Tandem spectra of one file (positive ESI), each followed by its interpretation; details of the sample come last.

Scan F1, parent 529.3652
top (60-100%): [227.1398 [C11H19N2O3+],303.2397 [C14H31N4O3+],529.3713 [C25H49N6O6+ (precursor)]]
high (25-60%): [185.1275]
mid (5-25%): [84.0816 [C5H10N+],86.0955 [C5H12N+],100.0371,128.1048,165.0507 [C4H9N2O5+],228.1433,267.1303 [C8H19N4O6+],287.2438 [C14H31N4O2+],304.2430,345.2496 [C16H33N4O4+],367.2312 [C13H31N6O6+],369.2482 [C18H33N4O4+],385.2460,427.2574 [C20H35N4O6+]]
Interpretation: C25H49N6O6+; most likely C25H48N6O6 as [M+H]+. No structure assigned. Estimated probability 0.94. Elutes at 9.6 min.
Candidates for C25H48N6O6 [M+H]+, with the chance of each: CC(=O)NCCCCCNC(=O)CCC(=O)NCCCCCNC(=O)CCC(=O)N(O)CCCCCN (in silico): 0.05; CC(=O)NCCCCCNC(=O)CCC(=O)N(O)CCCCCNC(=O)CCC(=O)NCCCCCN (in silico): 0.04; CC(=O)NCCCCCNC(=O)CCC(=O)NCCCCCNC(=O)CCC(=O)NCCCCCNO: 0.03; not listed: 0.88

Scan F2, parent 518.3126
top (60-100%): [200.0919 [C9H14NO4+],518.3173 [C23H44N5O8+ (precursor)]]
high (25-60%): [201.1226 [C9H17N2O3+],319.2336 [C14H31N4O4+]]
mid (5-25%): [84.0791,100.0395 [C4H6NO2+],123.1003,166.0846,182.0821 [C9H12NO3+],202.0933 [C6H12N5O3+],219.1341 [C9H19N2O4+],301.1389 [C13H21N2O6+],318.2019 [C14H28N3O5+],320.2070 [C15H30NO6+],320.2377,400.2106]
low (0-5%): [184.0943,337.8437]
Interpretation: C23H44N5O8+; most likely C23H43N5O8 as [M+H]+. No structure assigned. Estimated probability 0.95. Elutes at 9.8 min.
Candidates for C23H43N5O8 [M+H]+, with the chance of each: NCCCCCN(O)C(=O)CCC(=O)NCCCCCN(O)C(=O)CCC(=O)NCCCCC(=O)O (in silico): 0.09; CC(C)C(NC(=O)CCC(=O)N(O)CCCCCNC(=O)CCC(=O)N(O)CCCCCN)C(=O)O (in silico): 0.08; not listed: 0.83

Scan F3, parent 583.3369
top (60-100%): [583.3434 [C25H48N6NaO8+ (precursor)]]
mid (5-25%): [483.2422 [C20H36N4NaO8+]]
low (0-5%): [106.0625 [C5H9NNa+],183.1107 [C7H16N2NaO2+],223.1051 [C9H16N2NaO3+],283.1271,323.2041,383.2271,384.2307,423.2226 [C18H32N4NaO6+],484.2451,485.2495,523.3188]
Interpretation: deferoxamine, CC(=O)N(O)CCCCCNC(=O)CCC(=O)N(O)CCCCCNC(=O)CCC(=O)N(O)CCCCCN or a close isomer (C25H48N6O8, [M+Na]+). Class: Fatty Acyls. Estimated probability 1.00. Elutes at 10.1 min.
Candidates for C25H48N6O8 [M+Na]+, with the chance of each: deferoxamine, CC(=O)N(O)CCCCCNC(=O)CCC(=O)N(O)CCCCCNC(=O)CCC(=O)N(O)CCCCCN: 0.36; CCCC(CNC(=O)CCC(=O)N(O)CCCCCN)N(O)C(=O)CCC(=O)NCCCCCN(O)C(C)=O: 0.10; CCC(=O)N(C(=O)N(O)CCCCCN)C(CC)CCN(O)C(=O)CCC(=O)NCCCCCN(O)C(C)=O: 0.09; CC(=O)ONCCCCCNC(=O)CCC(=O)N(O)CCCCCNC(=O)CCC(=O)N(O)CCCCCN: 0.08; not listed: 0.37

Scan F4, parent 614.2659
top (60-100%): [614.2704 [C30H35F3N7O4+ (precursor)]]
high (25-60%): [375.2604]
mid (5-25%): [227.1393,243.1344,391.2538,496.1645]
low (0-5%): [84.0801 [C5H10N+],201.1221,244.1357,257.1483,315.0656,361.2443 [C22H31F2N2+],376.2684,397.1288,414.1530,596.2563 [C30H33F3N7O3+ loss of H2O],597.2437 [C30H32F3N6O4+ loss of NH3],598.2462]
Interpretation: Ion C30H35F3N7O4+; neutral C30H34F3N7O4, RDBE 16; structure open. Elutes at 10.2 min.

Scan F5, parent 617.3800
top (60-100%): [243.1342,375.2603 [C17H35N4O5+],617.3844 [C28H53N6O9+ (precursor)]]
high (25-60%): [158.1178 [C8H16NO2+],201.1243 [C9H17N2O3+],227.1381]
mid (5-25%): [84.0805 [C5H10N+],144.1025 [C7H14NO2+],177.1223,185.1305,245.1421 [C15H19NO2+•],354.1364,361.2422,376.2592 [C21H34N3O3+],377.2444 [C21H33N2O4+],391.2560 [C17H35N4O6+],401.2385 [C18H33N4O6+],487.1395]
Interpretation: C28H53N6O9+; most likely C28H52N6O9 as [M+H]+. No structure assigned. Estimated probability 0.97. Elutes at 10.2 min.
Candidates for C28H52N6O9 [M+H]+, with the chance of each: CCC(=O)NCCCCCN(O)C(=O)CCC(=O)NCCCCCN(O)C(=O)CCC(=O)NCCCCCN(O)C(C)=O: 0.42; C2 acyl DFO-D, CCC(=O)N(O)CCCCCNC(=O)CCC(=O)N(O)CCCCCNC(=O)CCC(=O)N(O)CCCCCNC(C)=O (in silico): 0.08; not listed: 0.50

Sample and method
Organism: Streptomyces sp.
Material: culture broth
Extract: XAD resin adsorption
Medium: GYM
Strain: CBMAI 2043
Data set: Endophytic Streptomyces sp. CBMAI 2043
Tags: Streptomyces, endophytic, Citrus
